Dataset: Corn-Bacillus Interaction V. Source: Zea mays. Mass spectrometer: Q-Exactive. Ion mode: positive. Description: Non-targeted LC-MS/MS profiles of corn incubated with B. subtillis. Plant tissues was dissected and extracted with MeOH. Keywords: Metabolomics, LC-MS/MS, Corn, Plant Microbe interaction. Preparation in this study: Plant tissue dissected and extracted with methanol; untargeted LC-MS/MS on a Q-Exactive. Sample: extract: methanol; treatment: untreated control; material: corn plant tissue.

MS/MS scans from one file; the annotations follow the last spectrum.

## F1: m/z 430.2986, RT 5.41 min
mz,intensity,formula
75.0266,240,C3H7S+
81.0701,91,C6H9+
95.0857,104,C7H11+
102.0551,65,C4H8NO2+
109.1015,76,C8H13+
112.9998,364,
119.0856,241,C9H11+
135.0806,73,C9H11O+
149.0268,201,C5H9O3S+
150.1280,89,C10H16N+
165.0910,79,C10H13O2+
166.0534,999,C5H12NO3S+
167.0568,63,
169.0261,644,
320.2947,166,C21H38NO+
321.3026,51,
366.3005,992,C22H40NO3+ (loss of CH4OS)
367.3043,273,
## F2: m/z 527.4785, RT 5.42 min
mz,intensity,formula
81.0702,65,C6H9+
95.0856,97,C7H11+
104.1070,152,C5H14NO+
117.0910,118,C6H13O2+
131.0704,360,C6H11O3+
184.0760,143,
210.1855,137,C13H24NO+
229.2272,78,C13H29N2O+
254.2112,338,C15H28NO2+
271.2378,999,C15H31N2O2+
272.2413,195,
282.2788,216,C18H36NO+
300.2888,223,C18H38NO2+
318.3001,97,C18H40NO3+
491.4581,95,C31H59N2O2+ (loss of 2 H2O)
509.4674,132,C31H61N2O3+ (loss of H2O)
510.4701,73,
527.4779,853,C31H63N2O4+ (precursor)
## F3: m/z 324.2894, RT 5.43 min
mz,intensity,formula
79.0545,140,C6H7+
81.0700,784,C6H9+
83.0857,182,C6H11+
93.0700,210,C7H9+
95.0856,796,C7H11+
97.1011,151,C7H13+
107.0856,193,C8H11+
109.1012,444,C8H13+
119.0856,135,C9H11+
121.1012,231,C9H13+
123.1167,202,C9H15+
133.1011,209,C10H13+
161.1328,132,C12H17+
245.2265,129,C18H29+ (loss of C2H9NO2)
293.2104,303,
306.2783,403,C20H36NO+ (loss of H2O)
307.2674,279,
324.2894,999,C20H38NO2+ (precursor)
## F4: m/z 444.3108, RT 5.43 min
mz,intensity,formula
81.0700,55,C6H9+
91.0542,48,C7H7+
95.0855,56,C7H11+
109.1011,33,C8H13+
119.0491,83,C8H7O+
123.0440,106,C7H7O2+
136.0757,999,C8H10NO+
137.0793,90,
147.0440,70,C9H7O2+
165.0547,668,C9H9O3+
166.0581,76,
182.0812,897,C9H12NO3+
183.0846,95,
398.3051,31,
## F5: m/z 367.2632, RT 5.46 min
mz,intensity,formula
81.0701,555,C6H9+
86.0602,587,
93.0700,690,C7H9+
95.0855,790,C7H11+
105.0698,588,C8H9+
107.0856,756,C8H11+
109.1013,699,C8H13+
119.0856,999,C9H11+
121.1012,687,C9H13+
131.0856,656,C10H11+
133.1012,738,C10H13+
143.0857,390,C11H11+
145.1013,787,C11H13+
157.1013,771,C12H13+
159.1169,584,C12H15+
161.0962,778,C11H13O+
171.1170,402,C13H15+
173.1326,476,C13H17+
## F6: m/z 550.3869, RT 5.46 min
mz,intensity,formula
81.0700,236,C6H9+
83.0856,139,C6H11+
85.1013,177,C6H13+
86.0965,170,C5H12N+
95.0855,305,C7H11+
97.1013,74,C7H13+
104.1070,739,C5H14NO+
105.1102,45,
109.1012,158,C8H13+
123.1168,83,C9H15+
124.9999,64,C2H6O4P+
165.0910,261,C10H13O2+
184.0733,999,C5H15NO4P+
185.0765,51,
239.2367,84,C16H31O+
447.3470,47,C28H47O4+
532.3761,58,C28H55NO6P+ (loss of H2O)
550.3869,155,C28H57NO7P+ (precursor)
## F7: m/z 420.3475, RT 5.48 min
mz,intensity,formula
81.0700,108,C6H9+
83.0856,75,C6H11+
95.0855,127,C7H11+
105.0699,351,C8H9+
109.1012,64,C8H13+
136.0757,206,C8H10NO+
164.1070,999,C10H14NO+
165.0548,144,C9H9O3+
165.1104,97,
182.0813,140,C9H12NO3+
252.2684,62,C17H34N+
264.2682,84,C18H34N+
270.2787,118,C17H36NO+
282.2786,640,C18H36NO+
283.2819,140,
300.2890,687,C18H38NO2+
301.2924,169,
420.3475,723,C26H46NO3+ (precursor)
## F8: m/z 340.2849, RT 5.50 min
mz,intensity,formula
81.0700,205,C6H9+
83.0857,173,C6H11+
93.0699,105,C7H9+
95.0855,210,C7H11+
97.1012,162,C7H13+
107.0855,135,C8H11+
109.1012,224,C8H13+
121.1012,93,C9H13+
123.1168,93,C9H15+
125.0961,320,C8H13O+
133.1012,309,C10H13+
137.0961,106,C9H13O+
142.1591,101,C9H20N+
151.1118,297,C10H15O+
275.2002,193,
280.2630,150,C18H34NO+ (loss of C2H4O2)
298.2734,261,C18H36NO2+ (loss of C2H2O)
340.2848,999,C20H38NO3+ (precursor)
## F9: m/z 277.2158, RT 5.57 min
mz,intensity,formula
79.0544,354,C6H7+
81.0336,208,C5H5O+
81.0700,999,C6H9+
93.0699,621,C7H9+
95.0492,294,C6H7O+
95.0855,822,C7H11+
105.0699,220,C8H9+
107.0855,387,C8H11+
109.1012,538,C8H13+
121.1012,299,C9H13+
123.1168,301,C9H15+
133.1011,262,C10H13+
135.1168,270,C10H15+
147.1168,229,C11H15+
149.1325,206,C11H17+
151.1118,312,C10H15O+
161.1326,216,C12H17+
277.2158,969,C18H29O2+ (precursor)
## F10: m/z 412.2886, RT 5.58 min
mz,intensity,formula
81.0700,191,C6H9+
83.0857,93,C6H11+
95.0856,209,C7H11+
97.1012,81,C7H13+
102.0551,82,C4H8NO2+
104.0528,576,C4H10NS+
109.1012,128,C8H13+
121.1012,87,C9H13+
130.0499,110,
133.0318,406,C5H9O2S+
148.0605,114,
150.0584,999,C5H12NO2S+
151.0621,79,
158.1540,483,
280.2629,262,
298.2733,330,
364.2846,160,C22H38NO3+ (loss of CH4S)
395.3681,78,
## F11: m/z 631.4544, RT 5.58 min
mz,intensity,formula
195.0992,25,
221.1150,35,C11H18NaO3+
235.1302,38,C12H20NaO3+
301.2132,30,C18H30NaO2+
317.2081,44,C18H30NaO3+
318.2119,16,
319.2236,53,C18H32NaO3+
335.2188,322,C18H32NaO4+
336.2224,76,
353.2298,294,
354.2336,64,
613.4439,699,C36H62NaO6+ (loss of H2O)
614.4473,335,
615.4504,45,
631.4542,999,C36H64NaO7+ (precursor)
## F12: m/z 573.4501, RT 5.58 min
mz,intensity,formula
79.0544,326,C6H7+
81.0700,999,C6H9+
83.0856,340,C6H11+
91.0542,198,C7H7+
93.0699,473,C7H9+
95.0855,970,C7H11+
97.1012,223,C7H13+
105.0699,211,C8H9+
107.0855,332,C8H11+
109.1012,517,C8H13+
119.0855,210,C9H11+
121.1012,346,C9H13+
123.1168,238,C9H15+
133.1012,234,C10H13+
135.1167,287,C10H15+
147.1168,213,C11H15+
261.2209,204,C18H29O+
277.2158,321,C18H29O2+

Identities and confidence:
F1 (430.2986): Ion C23H44NO4S+, likely [M+H]+ of C23H43NO4S; structure open.
F2 (527.4785): Ion formula C31H63N2O4+; adduct and structure open.
F3 (324.2894): Ion formula C20H38NO2+; adduct and structure open.
F4 (444.3108): C27H41NO4, seen as [M+H]+: FA 18:2 amide of tyrosine. (N-acyl amide)
F5 (367.2632): Ion formula C25H35O2+; adduct and structure open.
Chance of each structure: CC(C=O)=CC=CC=C(C)C=CC=C(C)C=CC1C(C)=CC(O)CC1(C)C as [M+H]+: 0.19; CC(C=O)=CC=CC=C(C)C=CC=C(C)C=CC1(O)C(C)(C)CCCC1(C)O as [M+H-H2O]+: 0.08; other: 0.73
F6 (550.3869): Lipid: LPC 20:1 (C28H56NO7P, [M+H]+). Double-bond position and branching are not determined.
F7 (420.3475): Ion C26H46NO3+, likely [M+H]+ of C26H45NO3; structure open.
F8 (340.2849): Ion C20H38NO3+, likely [M+H]+ of C20H37NO3; structure open.
F9 (277.2158): Ion formula C18H29O2+; adduct and structure open. May be an in-source fragment of F12.
F10 (412.2886): C23H41NO3S, [M+H]+: FA 18:2 amide of methionine or an isomer (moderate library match). Double-bond position and branching are not determined.
F11 (631.4544): Ion C36H64NaO7+, likely [M+Na]+ of C36H64O7; structure open. Likely class: Fatty Acyls.
F12 (573.4501): C36H61O5+ fits the precursor and fragments; [M+H]+ of C36H60O5. Structure not assigned.
